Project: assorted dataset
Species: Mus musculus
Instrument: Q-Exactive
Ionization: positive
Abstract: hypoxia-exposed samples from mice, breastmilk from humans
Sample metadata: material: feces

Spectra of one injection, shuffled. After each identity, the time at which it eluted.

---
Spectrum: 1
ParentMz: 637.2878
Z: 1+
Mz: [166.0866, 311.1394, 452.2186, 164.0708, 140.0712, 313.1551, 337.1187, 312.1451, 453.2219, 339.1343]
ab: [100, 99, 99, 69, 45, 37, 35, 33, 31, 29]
ion: ["C9H12NO2+", "C18H19N2O3+", "C25H30N3O5+", "C9H10NO2+", "C7H10NO2+", "C18H21N2O3+", "C19H17N2O4+", null, null, "C19H19N2O4+"]
Assignment: C33H41N4O9+; most likely C33H40N4O9 as [M+H]+. No structure assigned. Class: Tetrapyrroles and derivatives. Confidence 0.91. RT = 2.6 min.
Possible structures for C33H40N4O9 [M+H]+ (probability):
- CC1=C(CCC(=O)O)C(=Cc2[nH]c(CC3NC(=O)C(C(O)CO)=C3C)c(C)c2CCC(=O)O)N=C1C=C1NC(=O)C(C)=C1CCO (in silico), p=6%
- Cc1c(C=O)[nH]c(Cc2[nH]c3c(c2C)C(=O)C(C(=O)O)C3c2[nH]c(CC3NC(=O)C(CO)C3C)c(C)c2CCC(=O)O)c1CCO (in silico), p=5%
- none of these, p=89%

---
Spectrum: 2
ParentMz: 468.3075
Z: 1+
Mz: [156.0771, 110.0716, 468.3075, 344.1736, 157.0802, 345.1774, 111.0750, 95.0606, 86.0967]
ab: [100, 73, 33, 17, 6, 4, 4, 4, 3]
ion: ["C6H10N3O2+", "C5H8N3+", "precursor", null, null, null, null, null, null]
Assignment: C24H42N3O6+; most likely C24H41N3O6 as [M+H]+. No structure assigned. Class: Carboxylic acids and derivatives. Confidence 0.94. RT = 3.0 min

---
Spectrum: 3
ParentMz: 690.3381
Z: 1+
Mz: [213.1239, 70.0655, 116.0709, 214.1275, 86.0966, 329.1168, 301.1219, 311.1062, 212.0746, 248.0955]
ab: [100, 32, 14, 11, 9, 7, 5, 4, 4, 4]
ion: ["C10H17N2O3+", "C4H8N+", "C5H10NO2+", null, "C5H12N+", null, null, null, null, null]
Assignment: Ion formula C30H52N5O11S+; adduct and structure open. Confidence 0.91. RT = 2.5 min

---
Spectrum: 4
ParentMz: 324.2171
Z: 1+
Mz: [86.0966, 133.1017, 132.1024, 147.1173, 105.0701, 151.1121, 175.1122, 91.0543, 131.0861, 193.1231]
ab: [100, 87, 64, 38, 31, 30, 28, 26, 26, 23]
ion: ["C5H12N+", "C10H13+", "C6H14NO2+", "C11H15+", "C8H9+", "C10H15O+", "C12H15O+", "C7H7+", "C10H11+", "C12H17O2+"]
Assignment: Formula C18H29NO4, ion [M+H]+. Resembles JA-L-Ile (CCC=CCC1C(=O)CCC1CC(=O)NC(C(=O)O)C(C)CC) but not peak for peak; possibly an isomer. (Carboxylic acids and derivatives). RT = 2.7 min

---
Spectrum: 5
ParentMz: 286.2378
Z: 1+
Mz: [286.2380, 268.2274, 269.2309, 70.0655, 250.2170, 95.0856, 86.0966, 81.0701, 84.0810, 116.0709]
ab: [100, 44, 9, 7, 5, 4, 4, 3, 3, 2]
ion: ["precursor", "C16H30NO2+ (loss of H2O)", null, "C4H8N+", "C16H28NO+ (loss of 2 H2O)", "C7H11+", "C5H12N+", "C6H9+", "C5H10N+", null]
Assignment: C16H32NO3+; most likely C16H31NO3 as [M+H]+. No structure assigned. Confidence 0.84. RT = 2.8 min.
Possible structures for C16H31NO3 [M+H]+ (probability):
- CC1NC(CCCCCCCCCC(=O)O)CCC1O (in silico), p=13%
- none of these, p=87%

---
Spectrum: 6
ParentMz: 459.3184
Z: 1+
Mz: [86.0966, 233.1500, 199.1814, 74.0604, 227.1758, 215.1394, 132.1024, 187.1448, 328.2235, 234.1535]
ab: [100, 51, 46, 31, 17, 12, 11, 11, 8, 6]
ion: ["C5H12N+", "C10H21N2O4+", "C11H23N2O+", "C3H8NO+", "C12H23N2O2+", "C10H19N2O3+", "C6H14NO2+", "C9H19N2O2+", "C16H30N3O4+", null]
Assignment: C22H43N4O6+; most likely C22H42N4O6 as [M+H]+. No structure assigned. Class: Polypeptides. Confidence 1.00. RT = 2.7 min

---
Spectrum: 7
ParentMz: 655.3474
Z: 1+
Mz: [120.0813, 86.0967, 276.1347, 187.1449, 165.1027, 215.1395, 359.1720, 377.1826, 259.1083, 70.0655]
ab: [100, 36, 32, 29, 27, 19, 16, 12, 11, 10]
ion: ["C8H10N+", "C5H12N+", "C14H18N3O3+", "C9H19N2O2+", "C9H13N2O+", "C10H19N2O3+", null, "C18H25N4O5+", "C14H15N2O3+", "C4H8N+"]
Assignment: C33H47N6O8+; most likely C33H46N6O8 as [M+H]+. No structure assigned. Class: Carboxylic acids and derivatives. Confidence 0.94. RT = 2.9 min

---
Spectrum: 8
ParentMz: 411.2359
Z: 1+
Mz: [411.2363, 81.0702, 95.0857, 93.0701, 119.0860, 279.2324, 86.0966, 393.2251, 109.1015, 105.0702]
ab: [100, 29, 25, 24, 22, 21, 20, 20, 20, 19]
ion: ["precursor", "C6H9+", "C7H11+", "C7H9+", "C9H11+", null, "C5H12N+", "C18H29N6O4+ (loss of H2O)", "C8H13+", "C8H9+"]
Assignment: Best formula C18H30N6O5 as [M+H]+; not identified further. RT = 3.3 min

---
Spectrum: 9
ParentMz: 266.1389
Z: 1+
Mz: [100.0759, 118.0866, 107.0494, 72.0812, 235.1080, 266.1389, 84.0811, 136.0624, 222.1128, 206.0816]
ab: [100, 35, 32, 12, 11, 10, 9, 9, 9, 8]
ion: ["C5H10NO+", "C5H12NO2+", "C7H7O+", "C4H10N+", null, "precursor", "C5H10N+", null, "C12H16NO3+ (loss of C2H4O)", "C11H12NO3+ (loss of C3H8O)"]
Assignment: Ion formula C14H20NO4+; adduct and structure open. Confidence 1.00. RT = 2.4 min

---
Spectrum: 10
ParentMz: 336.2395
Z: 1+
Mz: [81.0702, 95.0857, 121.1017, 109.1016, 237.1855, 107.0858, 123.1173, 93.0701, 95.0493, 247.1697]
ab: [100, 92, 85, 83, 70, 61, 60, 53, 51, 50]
ion: ["C6H9+", "C7H11+", null, "C8H13+", "C15H25O2+ (loss of CH9NO4)", "C8H11+", "C9H15+", "C7H9+", "C6H7O+", "C16H23O2+ (loss of H11NO4)"]
Assignment: Ion formula C16H34NO6+; adduct and structure open. Class: Fatty Acyls. Confidence 0.92. RT = 3.2 min

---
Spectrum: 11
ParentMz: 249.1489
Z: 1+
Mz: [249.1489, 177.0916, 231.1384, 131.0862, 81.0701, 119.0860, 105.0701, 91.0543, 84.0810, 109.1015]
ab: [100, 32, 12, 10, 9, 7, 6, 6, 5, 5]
ion: ["precursor", "C11H13O2+ (loss of C4H8O)", "C15H19O2+ (loss of H2O)", "C10H11+", "C6H9+", "C9H11+", "C8H9+", "C7H7+", null, "C8H13+"]
Assignment: Precursor ion composition C15H21O3+; no structure assigned. RT = 2.6 min

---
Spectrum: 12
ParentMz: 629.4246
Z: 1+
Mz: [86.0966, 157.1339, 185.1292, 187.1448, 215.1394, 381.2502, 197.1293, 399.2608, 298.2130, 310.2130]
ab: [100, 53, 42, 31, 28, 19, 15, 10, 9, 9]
ion: ["C5H12N+", "C8H17N2O+", "C9H17N2O2+", "C9H19N2O2+", "C10H19N2O3+", null, "C10H17N2O2+", "C19H35N4O5+", "C15H28N3O3+", "C16H28N3O3+"]
Assignment: C30H57N6O8+; most likely C30H56N6O8 as [M+H]+. No structure assigned. Confidence 0.98. RT = 3.0 min

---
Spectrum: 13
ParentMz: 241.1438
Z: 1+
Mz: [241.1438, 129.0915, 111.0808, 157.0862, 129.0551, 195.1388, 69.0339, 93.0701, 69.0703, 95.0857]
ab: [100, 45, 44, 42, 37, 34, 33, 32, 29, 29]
ion: ["precursor", "C7H13O2+", "C7H11O+", "C8H13O3+ (loss of C5H8O)", "C6H9O3+", "C12H19O2+ (loss of CH2O2)", "C4H5O+", "C7H9+", "C5H9+", "C7H11+"]
Assignment: C13H21O4+ fits the precursor and fragments; [M+H]+ of C13H20O4. Structure not assigned. RT = 2.6 min

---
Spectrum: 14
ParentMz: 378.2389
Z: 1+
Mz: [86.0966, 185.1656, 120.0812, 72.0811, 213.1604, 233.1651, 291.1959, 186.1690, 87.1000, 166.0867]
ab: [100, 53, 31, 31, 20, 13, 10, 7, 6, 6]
ion: ["C5H12N+", "C10H21N2O+", "C8H10N+", "C4H10N+", "C11H21N2O2+", "C14H21N2O+", "C18H27O3+ (loss of C2H5N3O)", null, null, "C9H12NO2+"]
Assignment: C20H32N3O4+; most likely C20H31N3O4 as [M+H]+. No structure assigned. Confidence 0.96. RT = 2.5 min.
Possible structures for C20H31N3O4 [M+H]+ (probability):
- Ile-Phe-Val, CCC(C)C(N)C(=O)NC(Cc1ccccc1)C(=O)NC(C(=O)O)C(C)C, p=23%
- Leu-Phe-Val, CC(C)CC(N)C(=O)NC(Cc1ccccc1)C(=O)NC(C(=O)O)C(C)C, p=5%
- Leu-Val-Phe, CC(C)CC(N)C(=O)NC(C(=O)NC(Cc1ccccc1)C(=O)O)C(C)C, p=4%
- none of these, p=68%

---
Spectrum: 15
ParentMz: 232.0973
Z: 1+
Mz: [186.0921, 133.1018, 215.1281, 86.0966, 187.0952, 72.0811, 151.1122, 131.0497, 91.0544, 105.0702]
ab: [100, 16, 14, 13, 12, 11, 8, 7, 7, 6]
ion: ["C12H12NO+ (loss of CH2O2)", "C10H13+ (loss of C3HNO3)", null, null, null, null, null, "C9H7O+", "C7H7+", "C8H9+"]
Assignment: Ion formula C13H14NO3+; adduct and structure open. Confidence 0.97. RT = 2.4 min.
Possible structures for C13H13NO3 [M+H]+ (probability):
- 2-(furan-2-ylamino)-3-phenylpropanoic acid, O=C(O)C(Cc1ccccc1)Nc1ccco1, p=6%
- O=C(O)C(Cc1ccccc1)N1CC=CC1=O (in silico), p=5%
- none of these, p=89%

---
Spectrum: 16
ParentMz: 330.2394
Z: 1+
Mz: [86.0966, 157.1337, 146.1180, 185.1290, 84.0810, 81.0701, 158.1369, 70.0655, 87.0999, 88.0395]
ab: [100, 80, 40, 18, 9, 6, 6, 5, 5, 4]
ion: ["C5H12N+", "C8H17N2O+", "C7H16NO2+", "C9H17N2O2+", "C5H10N+", "C6H9+", null, "C4H8N+", null, "C3H6NO2+"]
Assignment: C16H32N3O4+; most likely C16H31N3O4 as [M+H]+. No structure assigned. Class: Polypeptides. Confidence 0.98. RT = 2.7 min

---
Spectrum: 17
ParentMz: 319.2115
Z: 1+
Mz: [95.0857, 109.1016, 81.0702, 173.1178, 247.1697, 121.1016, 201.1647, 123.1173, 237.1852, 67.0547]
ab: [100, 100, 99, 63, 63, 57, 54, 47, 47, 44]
ion: ["C7H11+", "C8H13+", "C6H9+", "C9H17O3+", "C16H23O2+ (loss of H8O4)", null, "C15H21+", "C9H15+", "C15H25O2+ (loss of CH6O4)", "C5H7+"]
Assignment: C16H31O6+; most likely C16H30O6 as [M+H]+. No structure assigned. Confidence 0.98. RT = 3.1 min.
Possible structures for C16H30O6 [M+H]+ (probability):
- 7,8-dihydroxyhexadecanedioic acid, O=C(O)CCCCCCCC(O)C(O)CCCCCC(=O)O, p=23%
- none of these, p=77%

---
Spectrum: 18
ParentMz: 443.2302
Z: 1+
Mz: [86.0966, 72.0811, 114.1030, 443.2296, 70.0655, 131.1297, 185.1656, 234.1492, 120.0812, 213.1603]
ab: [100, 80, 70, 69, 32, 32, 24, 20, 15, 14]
ion: ["C5H12N+", "C4H10N+", "C5H12N3+", "precursor", "C4H8N+", "C5H15N4+", "C10H21N2O+", "C14H20NO2+", "C8H10N+", "C11H21N2O2+"]
Assignment: C23H31N4O5+; most likely C23H30N4O5 as [M+H]+. No structure assigned. Confidence 0.91. RT = 2.6 min

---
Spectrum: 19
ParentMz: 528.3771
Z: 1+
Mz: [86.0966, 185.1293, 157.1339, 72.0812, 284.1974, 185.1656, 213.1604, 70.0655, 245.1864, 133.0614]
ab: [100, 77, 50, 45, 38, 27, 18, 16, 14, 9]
ion: ["C5H12N+", "C9H17N2O2+", "C8H17N2O+", "C4H10N+", "C14H26N3O3+", "C10H21N2O+", "C11H21N2O2+", "C4H8N+", "C12H25N2O3+", "C4H9N2O3+"]
Assignment: C26H50N5O6+; most likely C26H49N5O6 as [M+H]+. No structure assigned. Class: Carboxylic acids and derivatives. Confidence 0.97. RT = 2.9 min

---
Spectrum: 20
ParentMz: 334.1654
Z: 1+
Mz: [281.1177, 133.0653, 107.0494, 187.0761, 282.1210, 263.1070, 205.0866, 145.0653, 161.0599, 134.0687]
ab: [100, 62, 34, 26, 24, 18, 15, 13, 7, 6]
ion: ["C18H17O3+ (loss of 2 H2O + NH3)", "C9H9O+", "C7H7O+", "C12H11O2+", null, "C18H15O2+ (loss of H9NO3)", "C12H13O3+", "C10H9O+", "C10H9O2+", null]
Assignment: C18H24NO5+; most likely C18H20O5 as [M+NH4]+. No structure assigned. Confidence 0.97. RT = 2.7 min

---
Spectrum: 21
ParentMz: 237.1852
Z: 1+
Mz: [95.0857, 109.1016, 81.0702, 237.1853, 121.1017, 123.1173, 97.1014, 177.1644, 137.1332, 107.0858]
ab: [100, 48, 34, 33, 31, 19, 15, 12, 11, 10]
ion: ["C7H11+", "C8H13+", "C6H9+", "precursor", null, "C9H15+", "C7H13+", "C13H21+ (loss of C2H4O2)", "C10H17+", "C8H11+"]
Assignment: C15H25O2+; most likely C15H24O2 as [M+H]+. No structure assigned. Confidence 0.87. RT = 2.9 min

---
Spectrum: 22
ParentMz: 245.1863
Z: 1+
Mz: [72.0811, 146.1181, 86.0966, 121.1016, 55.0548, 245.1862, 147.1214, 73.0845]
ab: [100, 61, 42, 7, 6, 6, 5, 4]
ion: ["C4H10N+", "C7H16NO2+ (loss of C5H9NO)", "C5H12N+", null, "C4H7+", "precursor", null, null]
Assignment: C12H25N2O3+; most likely C12H24N2O3 as [M+H]+. No structure assigned. Class: Carboxylic acids and derivatives. Confidence 1.00. RT = 2.2 min

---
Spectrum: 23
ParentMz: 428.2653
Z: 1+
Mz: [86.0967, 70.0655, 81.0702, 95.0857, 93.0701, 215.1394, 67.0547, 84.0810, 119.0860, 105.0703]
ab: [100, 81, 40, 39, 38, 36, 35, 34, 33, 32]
ion: [null, null, "C6H9+", "C7H11+", "C7H9+", null, "C5H7+", null, "C9H11+", "C8H9+"]
Assignment: Ion formula C22H38NO7+; adduct and structure open. Confidence 1.00. RT = 3.3 min

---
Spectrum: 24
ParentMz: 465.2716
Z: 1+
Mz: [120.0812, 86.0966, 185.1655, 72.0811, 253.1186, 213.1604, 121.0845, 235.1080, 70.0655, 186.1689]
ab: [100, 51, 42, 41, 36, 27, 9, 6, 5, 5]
ion: ["C8H10N+", "C5H12N+", "C10H21N2O+", "C4H10N+", "C12H17N2O4+", "C11H21N2O2+", null, "C12H15N2O3+", "C4H8N+", null]
Assignment: Ion formula C23H37N4O6+; adduct and structure open. Class: Polypeptides. Confidence 1.00. RT = 2.3 min

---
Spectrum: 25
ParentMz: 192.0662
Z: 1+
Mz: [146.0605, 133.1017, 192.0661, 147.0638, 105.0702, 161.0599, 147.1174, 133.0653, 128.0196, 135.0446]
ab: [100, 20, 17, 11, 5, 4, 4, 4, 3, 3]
ion: ["C9H8NO+ (loss of CH2O2)", null, "precursor", null, "C8H9+ (loss of C2HNO3)", null, null, null, null, null]
Assignment: C10H10NO3+; most likely C10H9NO3 as [M+H]+. No structure assigned. Confidence 0.99. RT = 2.2 min.
Possible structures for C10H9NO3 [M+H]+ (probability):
- 5-hydroxyindole-3-acetic acid, O=C(O)Cc1c[nH]c2ccc(O)cc12, p=43%
- (2-oxo-2,3-dihydro-1H-indol-3-yl)acetic acid, O=C(O)CC1C(O)=Nc2ccccc21, p=12%
- none of these, p=45%

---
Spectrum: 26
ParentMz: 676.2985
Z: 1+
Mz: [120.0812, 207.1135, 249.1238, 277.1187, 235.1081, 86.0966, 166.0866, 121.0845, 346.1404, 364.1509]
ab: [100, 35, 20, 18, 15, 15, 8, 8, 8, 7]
ion: ["C8H10N+", "C11H15N2O2+", "C13H17N2O3+", "C14H17N2O4+", "C12H15N2O3+", "C5H12N+", "C9H12NO2+", null, "C17H20N3O5+", "C17H22N3O6+"]
Assignment: C35H42N5O9+; most likely C35H41N5O9 as [M+H]+. No structure assigned. Class: Carboxylic acids and derivatives. Confidence 0.99. RT = 3.1 min.
Possible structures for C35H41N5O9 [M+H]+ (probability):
- NC(Cc1ccccc1)C(=O)NC(CCC(=O)O)C(=O)NC(CO)C(=O)NC(Cc1ccccc1)C(=O)NC(Cc1ccccc1)C(=O)O (in silico), p=19%
- NC(CO)C(=O)NC(Cc1ccccc1)C(=O)NC(CCC(=O)O)C(=O)NC(Cc1ccccc1)C(=O)NC(Cc1ccccc1)C(=O)O (in silico), p=3%
- none of these, p=78%

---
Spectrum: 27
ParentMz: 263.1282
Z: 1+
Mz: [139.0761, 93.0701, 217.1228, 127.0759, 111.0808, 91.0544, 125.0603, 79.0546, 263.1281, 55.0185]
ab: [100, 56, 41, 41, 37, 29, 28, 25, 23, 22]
ion: ["C8H11O2+", "C7H9+", "C14H17O2+ (loss of CH2O2)", "C7H11O2+", "C7H11O+", "C7H7+", "C7H9O2+", "C6H7+", "precursor", "C3H3O+"]
Assignment: Ion formula C15H19O4+; adduct and structure open. Confidence 1.00. RT = 2.9 min

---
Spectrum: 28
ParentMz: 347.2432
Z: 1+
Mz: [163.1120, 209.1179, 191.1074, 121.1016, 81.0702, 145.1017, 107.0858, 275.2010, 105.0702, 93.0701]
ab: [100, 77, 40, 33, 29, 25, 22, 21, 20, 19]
ion: ["C11H15O+", null, null, null, "C6H9+", "C11H13+", "C8H11+", "C18H27O2+ (loss of H8O4)", "C8H9+", "C7H9+"]
Assignment: C18H35O6+; most likely C18H34O6 as [M+H]+. No structure assigned. Confidence 0.92. RT = 3.1 min

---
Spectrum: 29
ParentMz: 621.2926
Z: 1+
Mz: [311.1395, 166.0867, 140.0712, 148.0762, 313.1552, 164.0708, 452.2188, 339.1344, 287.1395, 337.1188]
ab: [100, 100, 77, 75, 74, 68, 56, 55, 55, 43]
ion: ["C18H19N2O3+", "C9H12NO2+", "C7H10NO2+", "C9H10NO+", "C18H21N2O3+", "C9H10NO2+", "C25H30N3O5+", "C19H19N2O4+", "C16H19N2O3+", "C19H17N2O4+"]
Assignment: C33H41N4O8+; most likely C33H40N4O8 as [M+H]+. No structure assigned. Class: Tetrapyrroles and derivatives. Confidence 0.98. RT = 3.1 min

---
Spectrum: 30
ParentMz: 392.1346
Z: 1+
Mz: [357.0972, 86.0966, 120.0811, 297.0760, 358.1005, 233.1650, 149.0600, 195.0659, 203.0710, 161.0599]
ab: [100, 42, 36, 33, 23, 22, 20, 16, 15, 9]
ion: ["C19H17O7+ (loss of H2O + NH3)", null, null, "C17H13O5+ (loss of C2H9NO3)", null, null, "C9H9O2+", "C10H11O4+", "C12H11O3+", "C10H9O2+"]
Assignment: Ion formula C19H22NO8+; adduct and structure open. Confidence 0.95. RT = 2.8 min

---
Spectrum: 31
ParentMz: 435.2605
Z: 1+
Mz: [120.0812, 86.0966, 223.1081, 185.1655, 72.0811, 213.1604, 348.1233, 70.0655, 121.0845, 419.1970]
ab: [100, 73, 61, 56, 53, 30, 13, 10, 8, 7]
ion: ["C8H10N+", "C5H12N+", "C11H15N2O3+", "C10H21N2O+", "C4H10N+", "C11H21N2O2+", null, "C4H8N+", null, null]
Assignment: C22H35N4O5+; most likely C22H34N4O5 as [M+H]+. No structure assigned. Class: Polypeptides. Confidence 1.00. RT = 2.5 min.
Possible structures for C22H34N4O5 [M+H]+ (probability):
- CC(C)CC(NC(=O)C(N)C(C)C)C(=O)NC(Cc1ccccc1)C(=O)NCC(=O)O (in silico), p=12%
- CCC(C)C(NC(=O)C(N)C(C)C)C(=O)NC(Cc1ccccc1)C(=O)NCC(=O)O (in silico), p=3%
- none of these, p=85%

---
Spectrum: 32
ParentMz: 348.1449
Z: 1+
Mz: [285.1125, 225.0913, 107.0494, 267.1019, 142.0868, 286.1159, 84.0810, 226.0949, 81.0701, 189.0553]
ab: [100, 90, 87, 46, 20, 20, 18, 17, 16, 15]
ion: ["C17H17O4+ (loss of CH5NO2)", "C15H13O2+", "C7H7O+", "C17H15O3+ (loss of CH7NO3)", null, null, null, null, "C6H9+", "C11H9O3+"]
Assignment: Ion formula C18H22NO6+; adduct and structure open. Confidence 1.00. RT = 2.8 min

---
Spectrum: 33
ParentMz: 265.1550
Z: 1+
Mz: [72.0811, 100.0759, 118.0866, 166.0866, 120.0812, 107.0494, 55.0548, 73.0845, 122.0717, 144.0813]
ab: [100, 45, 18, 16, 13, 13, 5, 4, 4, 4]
ion: ["C4H10N+", "C5H10NO+", "C5H12NO2+", "C9H12NO2+ (loss of C5H9NO)", "C8H10N+", "C7H7O+", "C4H7+", null, null, null]
Assignment: C14H21N2O3+; most likely C14H20N2O3 as [M+H]+. No structure assigned. Class: Carboxylic acids and derivatives. Confidence 0.99. RT = 2.3 min.
Possible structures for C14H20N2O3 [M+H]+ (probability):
- Valylphenylalanine, CC(C)C(N)C(=O)NC(Cc1ccccc1)C(=O)O, p=39%
- none of these, p=61%

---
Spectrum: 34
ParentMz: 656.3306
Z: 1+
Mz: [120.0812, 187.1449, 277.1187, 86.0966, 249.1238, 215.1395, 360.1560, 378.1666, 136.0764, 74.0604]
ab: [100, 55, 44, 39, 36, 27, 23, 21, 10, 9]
ion: ["C8H10N+", "C9H19N2O2+", "C14H17N2O4+", "C5H12N+", "C13H17N2O3+", "C10H19N2O3+", "C18H22N3O5+", "C18H24N3O6+", "C8H10NO+", "C3H8NO+"]
Assignment: C33H46N5O9+; most likely C33H45N5O9 as [M+H]+. No structure assigned. Class: Carboxylic acids and derivatives. Confidence 1.00. RT = 3.0 min.
Possible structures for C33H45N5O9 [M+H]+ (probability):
- CCC(C)C(NC(=O)C(NC(=O)C(CCC(=O)O)NC(=O)C(N)Cc1ccccc1)C(C)O)C(=O)NC(Cc1ccccc1)C(=O)O (in silico), p=7%
- CC(C)CC(NC(=O)C(NC(=O)C(CCC(=O)O)NC(=O)C(N)Cc1ccccc1)C(C)O)C(=O)NC(Cc1ccccc1)C(=O)O (in silico), p=6%
- none of these, p=87%

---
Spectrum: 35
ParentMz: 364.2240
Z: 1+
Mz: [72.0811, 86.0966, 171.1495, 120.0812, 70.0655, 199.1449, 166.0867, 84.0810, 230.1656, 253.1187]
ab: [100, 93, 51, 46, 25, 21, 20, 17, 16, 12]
ion: ["C4H10N+", "C5H12N+", "C9H19N2O+", "C8H10N+", "C4H8N+", "C10H19N2O2+", "C9H12NO2+", "C5H10N+", "C14H20N3+", "C12H17N2O4+"]
Assignment: C19H30N3O4+; most likely C19H29N3O4 as [M+H]+. No structure assigned. Confidence 0.96. RT = 2.3 min.
Possible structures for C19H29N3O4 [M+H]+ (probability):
- Val-Val-Phe, CC(C)C(N)C(=O)NC(C(=O)NC(Cc1ccccc1)C(=O)O)C(C)C, p=10%
- none of these, p=90%

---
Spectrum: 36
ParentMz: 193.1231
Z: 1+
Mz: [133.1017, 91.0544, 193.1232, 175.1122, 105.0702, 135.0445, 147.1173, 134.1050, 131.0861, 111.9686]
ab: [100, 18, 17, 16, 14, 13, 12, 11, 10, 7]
ion: ["C10H13+ (loss of C2H4O2)", "C7H7+", "precursor", "C12H15O+ (loss of H2O)", "C8H9+ (loss of C4H8O2)", "C8H7O2+ (loss of C4H10)", "C11H15+ (loss of CH2O2)", null, "C10H11+ (loss of C2H6O2)", null]
Assignment: Ion formula C12H17O2+; adduct and structure open. Confidence 1.00. RT = 2.3 min.
Possible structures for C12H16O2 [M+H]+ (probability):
- CC(=O)OC1CC2CC1C1CC=CC21, p=11%
- C=C(C)C1C=CC2(C)OC(=O)CC2C1, p=6%
- none of these, p=83%

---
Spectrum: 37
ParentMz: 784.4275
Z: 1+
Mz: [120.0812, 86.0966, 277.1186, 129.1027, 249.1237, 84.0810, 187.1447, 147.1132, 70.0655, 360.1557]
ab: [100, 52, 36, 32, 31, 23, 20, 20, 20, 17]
ion: ["C8H10N+", "C5H12N+", "C14H17N2O4+", "C6H13N2O+", "C13H17N2O3+", "C5H10N+", "C9H19N2O2+", "C6H15N2O2+", "C4H8N+", "C18H22N3O5+"]
Assignment: Ion formula C39H58N7O10+; adduct and structure open. Confidence 0.96. RT = 2.6 min

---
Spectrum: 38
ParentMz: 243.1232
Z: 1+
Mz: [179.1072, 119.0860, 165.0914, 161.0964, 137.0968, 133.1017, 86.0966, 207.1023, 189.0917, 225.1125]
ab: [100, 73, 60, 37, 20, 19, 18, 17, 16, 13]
ion: ["C11H15O2+ (loss of CH2O2 + H2O)", "C9H11+", "C10H13O2+ (loss of C2H6O3)", "C11H13O+ (loss of CH6O4)", "C9H13O+", "C10H13+", null, "C12H15O3+ (loss of 2 H2O)", "C12H13O2+ (loss of 3 H2O)", "C12H17O4+ (loss of H2O)"]
Assignment: Best formula C12H18O5 as [M+H]+; not identified further. RT = 2.3 min
